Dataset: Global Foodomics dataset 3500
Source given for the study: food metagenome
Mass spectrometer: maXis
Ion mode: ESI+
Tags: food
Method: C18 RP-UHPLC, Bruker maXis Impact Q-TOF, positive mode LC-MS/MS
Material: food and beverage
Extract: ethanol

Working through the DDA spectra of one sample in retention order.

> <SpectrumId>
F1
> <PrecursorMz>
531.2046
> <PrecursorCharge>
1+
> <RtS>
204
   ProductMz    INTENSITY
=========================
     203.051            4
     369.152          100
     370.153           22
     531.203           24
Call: C22H36NaO13+; most likely C22H36O13 as [M+Na]+. No structure assigned. (p = 0.99)

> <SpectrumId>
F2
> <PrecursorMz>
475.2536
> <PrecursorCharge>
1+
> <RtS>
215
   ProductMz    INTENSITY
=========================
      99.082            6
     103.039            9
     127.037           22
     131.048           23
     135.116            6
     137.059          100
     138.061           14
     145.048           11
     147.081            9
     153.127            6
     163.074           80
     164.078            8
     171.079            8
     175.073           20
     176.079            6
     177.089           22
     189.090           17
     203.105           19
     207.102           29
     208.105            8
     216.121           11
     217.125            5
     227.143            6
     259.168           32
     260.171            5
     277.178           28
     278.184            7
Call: C23H39O10+; most likely C23H38O10 as [M+H]+. No structure assigned. Class: Fatty Acyls. (p = 0.99).
Assigned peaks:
  103.039 C4H7O3+
  127.037 C6H7O3+
  131.048 C9H7O+
  135.116 C10H15+
  137.059 C8H9O2+
  145.048 C6H9O4+
  153.127 C10H17O+
  163.074 C10H11O2+
  171.079 C12H11O+
  175.073 C11H11O2+
  177.089 C11H13O2+
  189.090 C12H13O2+
  203.105 C13H15O2+
  207.102 C12H15O3+
  227.143 C16H19O+
  259.168 C17H23O2+
  277.178 C17H25O3+

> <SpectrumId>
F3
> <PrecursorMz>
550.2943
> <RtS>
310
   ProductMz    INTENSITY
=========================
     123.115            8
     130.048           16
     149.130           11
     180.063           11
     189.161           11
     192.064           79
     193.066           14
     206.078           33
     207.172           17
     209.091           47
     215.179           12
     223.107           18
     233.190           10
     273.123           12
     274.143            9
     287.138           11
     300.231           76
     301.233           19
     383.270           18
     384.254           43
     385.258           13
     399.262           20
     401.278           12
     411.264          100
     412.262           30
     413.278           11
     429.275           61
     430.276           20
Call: No confident match or formula.

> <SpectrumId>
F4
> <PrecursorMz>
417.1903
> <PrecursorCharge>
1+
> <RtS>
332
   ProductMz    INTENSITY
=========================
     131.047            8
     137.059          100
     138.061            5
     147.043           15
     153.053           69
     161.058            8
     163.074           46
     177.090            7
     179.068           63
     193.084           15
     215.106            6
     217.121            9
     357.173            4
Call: Composition C23H29O7+; not identified further. Class: Diarylheptanoids. (p = 1.00).
Assigned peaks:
  131.047 C9H7O+
  137.059 C8H9O2+
  147.043 C9H7O2+
  153.053 C8H9O3+
  161.058 C10H9O2+
  163.074 C10H11O2+
  177.090 C11H13O2+
  179.068 C10H11O3+
  193.084 C11H13O3+
  215.106 C14H15O2+
  217.121 C14H17O2+

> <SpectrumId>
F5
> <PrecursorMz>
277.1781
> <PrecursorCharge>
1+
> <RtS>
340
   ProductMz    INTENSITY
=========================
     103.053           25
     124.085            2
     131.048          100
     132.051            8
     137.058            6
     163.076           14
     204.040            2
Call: Composition C17H25O3+; not identified further. (p = 1.00).
Assigned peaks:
  103.053 C8H7+
  131.048 C9H7O+
  137.058 C8H9O2+
  163.076 C10H11O2+

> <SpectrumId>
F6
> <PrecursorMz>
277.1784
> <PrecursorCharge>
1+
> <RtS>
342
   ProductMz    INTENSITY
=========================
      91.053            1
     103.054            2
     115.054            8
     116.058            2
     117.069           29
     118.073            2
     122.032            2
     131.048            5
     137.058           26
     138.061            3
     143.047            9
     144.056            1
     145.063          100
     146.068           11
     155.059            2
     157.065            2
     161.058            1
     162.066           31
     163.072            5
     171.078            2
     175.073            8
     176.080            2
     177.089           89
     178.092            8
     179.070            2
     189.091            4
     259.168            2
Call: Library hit: 6-Gingerol; C17H26O4; [M+H-H2O]+; C(CCCC)C(O)CC(=O)CCc1ccc(O)c(OC)c1. (Benzenoids > Phenols).
Assigned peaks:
  91.053 C7H7+ benzyl/tropylium
  103.054 C8H7+
  115.054 C9H7+
  117.069 C9H9+
  131.048 C9H7O+
  137.058 C8H9O2+
  143.047 C10H7O+
  145.063 C10H9O+
  161.058 C10H9O2+
  175.073 C11H11O2+
  177.089 C11H13O2+
  179.070 C10H11O3+ (*C(=O)CCc1ccc(O)c(OC)c1)
  189.091 C12H13O2+ loss of C5H12O
  259.168 C17H23O2+ loss of H2O

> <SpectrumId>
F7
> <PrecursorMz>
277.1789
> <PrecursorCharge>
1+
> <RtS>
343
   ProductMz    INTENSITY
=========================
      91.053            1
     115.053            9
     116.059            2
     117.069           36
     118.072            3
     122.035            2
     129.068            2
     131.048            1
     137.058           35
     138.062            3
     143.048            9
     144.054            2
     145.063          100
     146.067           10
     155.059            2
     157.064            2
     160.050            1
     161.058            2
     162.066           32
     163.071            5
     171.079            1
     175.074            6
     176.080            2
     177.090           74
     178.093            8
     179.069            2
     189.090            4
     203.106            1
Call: Neutral formula C17H26O4 ([M+H-H2O]+); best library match 6-Gingerol, SMILES CCCCCC(O)CC(=O)CCc1ccc(O)c(OC)c1. Compound class: Benzenoids / Phenols.
Assigned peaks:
  91.053 C7H7+ benzyl/tropylium
  115.053 C9H7+
  117.069 C9H9+
  129.068 C10H9+
  131.048 C9H7O+
  137.058 C8H9O2+
  143.048 C10H7O+
  145.063 C10H9O+
  161.058 C10H9O2+
  175.074 C11H11O2+
  177.090 C11H13O2+
  189.090 C12H13O2+ loss of C5H12O
  203.106 C13H15O2+ loss of C4H10O

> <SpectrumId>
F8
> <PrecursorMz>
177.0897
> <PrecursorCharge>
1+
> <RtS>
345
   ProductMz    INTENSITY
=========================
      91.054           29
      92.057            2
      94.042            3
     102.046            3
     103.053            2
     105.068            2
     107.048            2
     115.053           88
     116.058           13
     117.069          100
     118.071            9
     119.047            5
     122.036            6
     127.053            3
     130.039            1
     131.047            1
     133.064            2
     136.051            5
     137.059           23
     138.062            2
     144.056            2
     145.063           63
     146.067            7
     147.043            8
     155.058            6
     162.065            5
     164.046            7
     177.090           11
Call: Composition C11H13O2+; not identified further. (p = 1.00).
Assigned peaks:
  91.054 C7H7+ loss of C4H6O2
  115.053 C9H7+ loss of C2H6O2
  117.069 C9H9+ loss of C2H4O2
  119.047 C8H7O+ loss of C3H6O
  137.059 C8H9O2+ loss of C3H4
  145.063 C10H9O+ loss of CH4O
  147.043 C9H7O2+ loss of C2H6
  177.090 C11H13O2+ (precursor)

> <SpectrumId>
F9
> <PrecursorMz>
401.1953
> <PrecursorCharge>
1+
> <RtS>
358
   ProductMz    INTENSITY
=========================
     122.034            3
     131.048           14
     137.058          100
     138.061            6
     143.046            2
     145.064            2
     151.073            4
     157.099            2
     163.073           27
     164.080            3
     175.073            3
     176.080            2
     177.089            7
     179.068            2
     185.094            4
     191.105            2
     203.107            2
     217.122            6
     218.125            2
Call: Composition C23H29O6+; not identified further. (p = 1.00).
Ranked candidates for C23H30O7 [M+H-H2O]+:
  COc1cc(CCC(O)CC(CCc2ccc(O)c(OC)c2)OC(C)=O)ccc1O 0.15
  other 0.85
Assigned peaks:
  131.048 C9H7O+
  137.058 C8H9O2+
  163.073 C10H11O2+
  177.089 C11H13O2+
  185.094 C13H13O+
  217.122 C14H17O2+

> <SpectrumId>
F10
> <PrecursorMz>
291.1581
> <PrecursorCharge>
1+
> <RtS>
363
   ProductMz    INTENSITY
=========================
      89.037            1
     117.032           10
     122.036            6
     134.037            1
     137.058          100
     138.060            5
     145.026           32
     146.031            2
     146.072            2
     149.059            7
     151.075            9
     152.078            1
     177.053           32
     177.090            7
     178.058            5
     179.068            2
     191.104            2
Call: C17H23O4+; most likely C17H22O4 as [M+H]+. No structure assigned. (p = 0.90).
Ranked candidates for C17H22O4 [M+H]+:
  [6]-Dehydrogingerdione, CCCCCC(=O)CC(=O)C=Cc1ccc(O)c(OC)c1 0.26
  COc1cc(C=CC(=O)CC(=O)CC(C)(C)C)ccc1O 0.05
  other 0.69
Assigned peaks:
  117.032 C8H5O+
  137.058 C8H9O2+
  145.026 C9H5O2+
  149.059 C9H9O2+
  151.075 C9H11O2+
  177.053 C10H9O3+
  177.090 C11H13O2+

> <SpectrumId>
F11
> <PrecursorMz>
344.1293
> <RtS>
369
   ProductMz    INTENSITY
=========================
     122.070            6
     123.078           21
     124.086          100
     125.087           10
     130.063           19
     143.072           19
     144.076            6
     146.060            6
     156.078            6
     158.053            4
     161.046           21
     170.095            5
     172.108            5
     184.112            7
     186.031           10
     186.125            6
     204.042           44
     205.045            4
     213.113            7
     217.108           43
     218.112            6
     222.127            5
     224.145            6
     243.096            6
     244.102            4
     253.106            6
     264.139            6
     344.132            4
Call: No annotation.

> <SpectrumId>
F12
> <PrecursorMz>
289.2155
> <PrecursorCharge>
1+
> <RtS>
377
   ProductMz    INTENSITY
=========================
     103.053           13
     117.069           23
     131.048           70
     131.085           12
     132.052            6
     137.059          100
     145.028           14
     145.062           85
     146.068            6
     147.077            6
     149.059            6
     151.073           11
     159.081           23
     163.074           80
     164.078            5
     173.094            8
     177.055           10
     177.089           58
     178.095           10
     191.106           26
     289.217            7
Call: Composition C19H29O2+; not identified further. (p = 1.00).
Assigned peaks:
  103.053 C8H7+
  117.069 C9H9+
  131.048 C9H7O+
  131.085 C10H11+
  137.059 C8H9O2+
  145.062 C10H9O+
  149.059 C9H9O2+
  151.073 C9H11O2+
  163.074 C10H11O2+
  173.094 C12H13O+
  177.089 C11H13O2+
  191.106 C12H15O2+ loss of C7H14
  289.217 C19H29O2+ (precursor)

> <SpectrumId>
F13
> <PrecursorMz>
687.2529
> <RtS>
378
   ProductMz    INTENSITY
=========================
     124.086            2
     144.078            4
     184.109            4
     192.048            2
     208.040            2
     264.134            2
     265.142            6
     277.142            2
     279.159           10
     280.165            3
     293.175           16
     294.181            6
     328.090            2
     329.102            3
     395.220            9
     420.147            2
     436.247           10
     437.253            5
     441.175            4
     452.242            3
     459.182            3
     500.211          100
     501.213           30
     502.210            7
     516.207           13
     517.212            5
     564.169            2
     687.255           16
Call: No confident match or formula.

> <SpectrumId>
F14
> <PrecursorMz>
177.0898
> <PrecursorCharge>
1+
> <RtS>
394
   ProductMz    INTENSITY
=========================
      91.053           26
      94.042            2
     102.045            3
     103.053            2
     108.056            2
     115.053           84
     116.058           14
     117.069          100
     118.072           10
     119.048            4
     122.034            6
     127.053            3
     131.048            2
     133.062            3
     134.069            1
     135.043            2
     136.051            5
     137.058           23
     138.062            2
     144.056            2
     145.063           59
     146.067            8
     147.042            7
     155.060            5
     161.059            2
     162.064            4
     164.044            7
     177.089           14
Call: Composition C11H13O2+; not identified further. May be an in-source fragment. (p = 1.00).
Assigned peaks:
  91.053 C7H7+ loss of C4H6O2
  115.053 C9H7+ loss of C2H6O2
  117.069 C9H9+ loss of C2H4O2
  119.048 C8H7O+ loss of C3H6O
  137.058 C8H9O2+ loss of C3H4
  145.063 C10H9O+ loss of CH4O
  147.042 C9H7O2+ loss of C2H6
  177.089 C11H13O2+ (precursor)

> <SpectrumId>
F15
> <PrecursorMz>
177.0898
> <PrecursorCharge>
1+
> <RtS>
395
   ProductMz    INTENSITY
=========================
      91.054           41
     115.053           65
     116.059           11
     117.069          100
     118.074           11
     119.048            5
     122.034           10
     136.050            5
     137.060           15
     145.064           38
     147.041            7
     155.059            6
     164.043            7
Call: Composition C11H13O2+; not identified further. May be an in-source fragment. (p = 1.00).
Assigned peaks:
  91.054 C7H7+ loss of C4H6O2
  115.053 C9H7+ loss of C2H6O2
  117.069 C9H9+ loss of C2H4O2
  119.048 C8H7O+ loss of C3H6O
  137.060 C8H9O2+ loss of C3H4
  145.064 C10H9O+ loss of CH4O

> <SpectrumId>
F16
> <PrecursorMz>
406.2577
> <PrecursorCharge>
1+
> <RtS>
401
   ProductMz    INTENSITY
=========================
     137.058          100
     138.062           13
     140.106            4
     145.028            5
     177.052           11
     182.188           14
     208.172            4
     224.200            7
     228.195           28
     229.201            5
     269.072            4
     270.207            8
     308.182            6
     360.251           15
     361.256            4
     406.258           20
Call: C23H36NO5+; most likely C23H35NO5 as [M+H]+. No structure assigned. (p = 0.98).
Assigned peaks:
  137.058 C8H9O2+
  140.106 C8H14NO+
  145.028 C9H5O2+
  177.052 C10H9O3+
  182.188 C12H24N+
  224.200 C14H26NO+
  228.195 C13H26NO2+
  270.207 C15H28NO3+
  308.182 C17H26NO4+ loss of C6H10O
  360.251 C22H34NO3+ loss of CH2O2
  406.258 C23H36NO5+ (precursor)

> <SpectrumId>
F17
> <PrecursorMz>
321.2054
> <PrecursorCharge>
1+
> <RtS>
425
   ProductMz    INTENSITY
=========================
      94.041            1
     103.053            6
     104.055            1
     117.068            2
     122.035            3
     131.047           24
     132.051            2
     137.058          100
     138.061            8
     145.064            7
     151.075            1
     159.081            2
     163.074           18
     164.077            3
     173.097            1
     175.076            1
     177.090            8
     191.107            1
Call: Composition C19H29O4+; not identified further. (p = 1.00).
Assigned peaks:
  103.053 C8H7+
  131.047 C9H7O+
  137.058 C8H9O2+
  145.064 C10H9O+
  163.074 C10H11O2+
  177.090 C11H13O2+

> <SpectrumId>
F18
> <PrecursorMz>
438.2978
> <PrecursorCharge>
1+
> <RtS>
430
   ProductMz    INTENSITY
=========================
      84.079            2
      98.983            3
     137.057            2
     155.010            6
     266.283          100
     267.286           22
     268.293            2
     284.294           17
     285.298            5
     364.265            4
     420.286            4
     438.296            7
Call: Level 3: C21H44NO6P | [M+H]+ | LPE O-16:1 or isomer. Compound class: ether lysophosphatidylethanolamine.
Assigned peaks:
  84.079 C5H10N+
  98.983 H4O4P+
  155.010 C3H8O5P+
  266.283 C18H36N+
  284.294 C18H38NO+
  438.296 C21H45NO6P+ (precursor)

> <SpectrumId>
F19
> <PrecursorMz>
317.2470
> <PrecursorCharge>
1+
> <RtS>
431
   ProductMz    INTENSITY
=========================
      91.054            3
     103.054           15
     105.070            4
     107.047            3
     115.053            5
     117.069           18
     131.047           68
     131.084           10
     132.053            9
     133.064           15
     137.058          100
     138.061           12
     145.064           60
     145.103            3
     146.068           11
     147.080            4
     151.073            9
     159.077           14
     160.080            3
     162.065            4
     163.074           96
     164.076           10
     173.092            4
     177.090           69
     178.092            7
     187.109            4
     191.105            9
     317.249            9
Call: Composition C21H33O2+; not identified further. (p = 1.00).
Ranked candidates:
  CCCCCCCCCC=CC(O)CCc1ccc(O)c(OC)c1 as [M+H-H2O]+ (in silico) 0.06
  1-(4-hydroxy-3-methoxyphenyl)tetradecane-3,5-diol, CCCCCCCCCC(O)CC(O)CCc1ccc(O)c(OC)c1 as [M+H-2H2O]+ 0.05
  other 0.89
Assigned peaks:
  103.054 C8H7+
  115.053 C9H7+
  117.069 C9H9+
  131.047 C9H7O+
  131.084 C10H11+
  133.064 C9H9O+
  137.058 C8H9O2+
  145.064 C10H9O+
  147.080 C10H11O+
  151.073 C9H11O2+
  163.074 C10H11O2+
  177.090 C11H13O2+
  187.109 C13H15O+
  191.105 C12H15O2+
  317.249 C21H33O2+ (precursor)

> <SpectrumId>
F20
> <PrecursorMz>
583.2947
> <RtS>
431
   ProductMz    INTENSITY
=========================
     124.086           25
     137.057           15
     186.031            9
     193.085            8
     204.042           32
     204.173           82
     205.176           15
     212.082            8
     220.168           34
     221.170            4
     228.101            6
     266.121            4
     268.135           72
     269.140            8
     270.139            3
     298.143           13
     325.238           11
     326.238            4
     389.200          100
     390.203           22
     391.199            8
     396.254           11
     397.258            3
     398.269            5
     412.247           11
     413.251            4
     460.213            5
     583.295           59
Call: No annotation.

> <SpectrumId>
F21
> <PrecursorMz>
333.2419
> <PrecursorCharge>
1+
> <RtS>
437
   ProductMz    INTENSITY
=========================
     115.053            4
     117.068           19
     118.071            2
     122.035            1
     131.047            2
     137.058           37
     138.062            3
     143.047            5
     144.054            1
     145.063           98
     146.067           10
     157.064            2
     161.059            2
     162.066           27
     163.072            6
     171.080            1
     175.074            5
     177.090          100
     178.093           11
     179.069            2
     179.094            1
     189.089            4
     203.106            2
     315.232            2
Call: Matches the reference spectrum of 10-Gingerol. Formula C21H34O4, ion [M+H-H2O]+, structure c1(OC)cc(CCC(=O)CC(O)CCCCCCCCC)ccc1O. The spectrum does not place double bonds or branches. Class: Benzenoids > Phenols.
Assigned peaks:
  117.068 C9H9+
  137.058 C8H9O2+
  145.063 C10H9O+
  177.090 C11H13O2+

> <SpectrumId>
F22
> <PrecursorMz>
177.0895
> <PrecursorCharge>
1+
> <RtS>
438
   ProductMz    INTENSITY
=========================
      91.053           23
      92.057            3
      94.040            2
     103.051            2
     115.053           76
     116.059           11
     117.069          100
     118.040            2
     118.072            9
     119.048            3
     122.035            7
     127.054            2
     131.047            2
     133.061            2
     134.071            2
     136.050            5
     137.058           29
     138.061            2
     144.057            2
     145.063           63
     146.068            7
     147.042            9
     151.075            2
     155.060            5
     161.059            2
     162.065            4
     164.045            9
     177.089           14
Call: Composition C11H13O2+; not identified further. (p = 1.00) May be an in-source fragment of F21.
Assigned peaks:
  91.053 C7H7+ loss of C4H6O2
  115.053 C9H7+ loss of C2H6O2
  117.069 C9H9+ loss of C2H4O2
  137.058 C8H9O2+ loss of C3H4
  145.063 C10H9O+ loss of CH4O
  147.042 C9H7O2+ loss of C2H6
  177.089 C11H13O2+ (precursor)
